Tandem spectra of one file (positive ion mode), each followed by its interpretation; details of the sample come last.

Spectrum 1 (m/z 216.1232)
[74.0970:0.037]
[86.0965:0.499] (C5H12N+)
[88.0397:0.146] (C3H6NO2+)
[101.0597:0.036]
[151.9384:0.044]
[156.1023:1.000] (C8H14NO2+)
[157.0266:0.043]
[157.1047:0.039]
[174.1129:0.406] (C8H16NO3+)
[216.1234:0.065] (C10H18NO4+ precursor)
Annotation: Ion formula C10H18NO4+; adduct and structure open. Confidence 0.99. Observed at 1.0 min.

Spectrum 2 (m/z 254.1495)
[69.0339:0.047] (C4H5O+)
[70.0657:0.102] (C4H8N+)
[81.0339:0.086] (C5H5O+)
[83.0494:0.071] (C5H7O+)
[85.0288:0.046] (C4H5O2+)
[98.0599:0.092] (C5H8NO+)
[101.0598:0.077] (C5H9O2+)
[111.0442:0.058] (C6H7O2+)
[123.0919:0.078] (C7H11N2+)
[129.0546:0.068] (C6H9O3+)
[140.0821:0.061] (C6H10N3O+)
[167.1184:0.134] (C9H15N2O+)
[194.1291:0.124] (C10H16N3O+)
[195.1130:1.000] (C10H15N2O2+)
[196.0970:0.155] (C10H14NO3+)
[209.1285:0.074] (C11H17N2O2+)
[212.1400:0.162] (C10H18N3O2+)
[254.1504:0.442] (C12H20N3O3+ precursor)
Annotation: Ion C12H20N3O3+, likely [M+H]+ of C12H19N3O3; structure open. Confidence 0.78. Observed at 0.6 min.
Structure candidates for C12H19N3O3 [M+H]+, most likely first: CC(=O)NCCCC1NC(=O)C2CCCN2C1=O (in silico) 19%; none of these 81%

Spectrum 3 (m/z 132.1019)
[55.0548:0.079] (C4H7+)
[58.0657:0.091] (C3H8N+)
[59.0735:0.087]
[60.0813:0.091] (C3H10N+)
[70.0655:0.195] (C4H8N+)
[72.0812:0.192] (C4H10N+)
[72.9375:0.085]
[73.0652:0.077] (C4H9O+)
[84.0811:0.211] (C5H10N+)
[85.0480:0.094]
[85.0843:0.408]
[87.0265:0.157]
[87.0443:0.268] (C4H7O2+)
[90.0551:0.122] (C3H8NO2+)
[96.0809:0.075] (C6H10N+)
[100.0245:0.184]
[114.0915:0.446] (C6H12NO+)
[132.1021:1.000] (C6H14NO2+ precursor)
Annotation: Ion formula C6H14NO2+; adduct and structure open. Confidence 0.99. Observed at 0.2 min.

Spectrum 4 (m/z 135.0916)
[55.0186:0.035]
[55.9352:0.102]
[56.0504:0.024]
[72.9378:0.086]
[74.0607:0.027]
[75.9360:0.043]
[76.9334:0.037]
[79.0544:0.160] (C6H7+)
[91.0544:0.762] (C7H7+)
[93.0701:0.024]
[107.0498:0.118]
[118.0651:0.033] (C8H8N+)
[119.0492:0.430]
[135.0922:1.000] (C8H11N2+ precursor)
Annotation: Ion formula C8H11N2+; adduct and structure open. Confidence 0.99. Observed at 0.6 min.

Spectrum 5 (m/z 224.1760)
[81.0909:0.030]
[93.0701:0.078] (C7H9+)
[93.9875:0.032]
[109.0762:1.000] (C6H9N2+)
[121.0654:0.048] (C8H9O+)
[126.1027:0.453] (C6H12N3+)
[165.0553:0.052]
[206.1652:0.063] (C12H20N3+)
[224.1760:0.513] (C12H22N3O+ precursor)
Annotation: Ion C12H22N3O+, likely [M+H]+ of C12H21N3O; structure open. Confidence 0.99. Observed at 2.1 min.

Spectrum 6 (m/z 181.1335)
[107.0493:0.011]
[107.0854:0.010]
[116.9719:0.030]
[119.0491:0.027]
[121.0647:0.014] (C8H9O+)
[122.0601:0.012] (C7H8NO+)
[123.0439:0.027]
[123.0916:0.012] (C7H11N2+)
[135.0806:0.012] (C9H11O+)
[136.0758:0.108] (C8H10NO+)
[137.1074:0.265] (C8H13N2+)
[139.0864:0.028] (C7H11N2O+)
[140.9517:0.013]
[147.0440:0.011]
[154.0724:0.010]
[154.0858:0.014]
[165.0547:0.033]
[181.1336:1.000] (C10H17N2O+ precursor)
Annotation: Ion formula C10H17N2O+; adduct and structure open. Confidence 0.90. Observed at 0.5 min.

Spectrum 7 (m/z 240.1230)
[55.0547:0.072] (C4H7+)
[76.0752:0.047] (C3H10NO+)
[83.0493:0.066] (C5H7O+)
[89.0596:0.061] (C4H9O2+)
[101.0597:0.089] (C5H9O2+)
[140.0714:0.454] (C7H10NO2+)
[176.1067:0.107] (C11H14NO+)
[180.1016:0.080] (C10H14NO2+)
[235.7356:0.062]
[240.1231:1.000] (C12H18NO4+ precursor)
Annotation: Best ion formula, uncertain: C12H18NO4+. Confidence 0.64. Observed at 1.0 min.

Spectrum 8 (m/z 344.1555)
[57.0340:0.132] (C3H5O+)
[69.0339:0.601] (C4H5O+)
[70.0656:0.181]
[81.0338:0.230] (C5H5O+)
[83.0495:0.215] (C5H7O+)
[85.0286:0.624] (C4H5O2+)
[97.0285:0.187] (C5H5O2+)
[99.0441:0.235] (C5H7O2+)
[109.0286:0.265] (C6H5O2+)
[111.0442:0.270] (C6H7O2+)
[127.0390:1.000] (C6H7O3+)
[129.0547:0.569] (C6H9O3+)
[147.0653:0.365] (C6H11O4+)
[165.0762:0.240] (C6H13O5+)
[183.0407:0.134]
[183.0866:0.364] (C6H15O6+)
[199.0593:0.120]
[263.0610:0.149]
Annotation: Ion C12H26NO10+, likely [M+NH4]+ of C12H22O10; structure open. Confidence 0.95. Observed at 0.3 min.

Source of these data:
Organism or sample type: Rattus norvegicus
Instrument: Q Exactive
Preparation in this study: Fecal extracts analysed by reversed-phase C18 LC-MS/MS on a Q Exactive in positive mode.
Material: feces
Setting: chronic disruption of rhythms
Treatment: prebiotic diet
Study: ONR Primary - Rat - fecal
Repository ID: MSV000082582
